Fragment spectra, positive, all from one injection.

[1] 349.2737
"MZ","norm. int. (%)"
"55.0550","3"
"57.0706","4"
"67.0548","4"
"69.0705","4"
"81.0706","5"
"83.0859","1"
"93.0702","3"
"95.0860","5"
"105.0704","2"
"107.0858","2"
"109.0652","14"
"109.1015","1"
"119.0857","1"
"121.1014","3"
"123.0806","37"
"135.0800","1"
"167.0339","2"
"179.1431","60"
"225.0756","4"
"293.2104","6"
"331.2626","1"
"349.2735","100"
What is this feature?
Composition C22H37O3+; not identified further. Likely class: Fatty Acyls. Estimated probability 1.00. Retention time: 7.4 min.
Peaks: 349.2735 = C22H37O3+ (precursor); 179.1431 = C12H19O+; 123.0806 = C8H11O+; 121.1014 = C9H13+; 109.0652 = C7H9O+; 95.0860 = C7H11+; 93.0702 = C7H9+; 81.0706 = C6H9+; 69.0705 = C5H9+; 67.0548 = C5H7+; 57.0706 = C4H9+; 55.0550 = C4H7+

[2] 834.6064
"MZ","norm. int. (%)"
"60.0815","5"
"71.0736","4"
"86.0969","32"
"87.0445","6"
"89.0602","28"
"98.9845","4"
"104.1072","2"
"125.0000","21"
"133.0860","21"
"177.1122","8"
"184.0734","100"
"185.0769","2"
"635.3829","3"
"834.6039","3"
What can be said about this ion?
[M+H]+ of PC 40:6, C48H84NO8P. Estimated probability 0.91. Retention time: 7.6 min.
Peaks: 834.6039 = C48H85NO8P+ (precursor); 184.0734 = C5H15NO4P+; 125.0000 = C2H6O4P+; 87.0445 = C4H7O2+; 86.0969 = C5H12N+; 60.0815 = C3H10N+

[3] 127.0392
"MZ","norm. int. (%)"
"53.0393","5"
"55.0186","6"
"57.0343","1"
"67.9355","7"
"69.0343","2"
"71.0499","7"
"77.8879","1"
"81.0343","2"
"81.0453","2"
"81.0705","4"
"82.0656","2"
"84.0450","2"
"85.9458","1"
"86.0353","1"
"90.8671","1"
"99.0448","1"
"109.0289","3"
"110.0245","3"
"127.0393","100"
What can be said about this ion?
Composition C6H7O3+; not identified further. Likely class: Pyrans. Estimated probability 1.00. Retention time: 7.2 min.
Peaks: 127.0393 = C6H7O3+ (precursor); 109.0289 = C6H5O2+ (loss of H2O); 99.0448 = C5H7O2+ (loss of CO); 81.0343 = C5H5O+ (loss of CH2O2); 71.0499 = C4H7O+ (loss of C2O2); 69.0343 = C4H5O+ (loss of C2H2O2); 57.0343 = C3H5O+ (loss of C3H2O2); 55.0186 = C3H3O+ (loss of C3H4O2); 53.0393 = C4H5+ (loss of C2H2O3)

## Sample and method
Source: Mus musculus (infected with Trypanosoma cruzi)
Mass spectrometer: Q Exactive
Sample metadata: extract: methanol (100%); latitude and longitude as deposited: 35.19 N, 97.44 W; method: polar C18, positive mode, Q Exactive; health: acute Chagas disease; material: blood plasma; treatment: vehicle
Project: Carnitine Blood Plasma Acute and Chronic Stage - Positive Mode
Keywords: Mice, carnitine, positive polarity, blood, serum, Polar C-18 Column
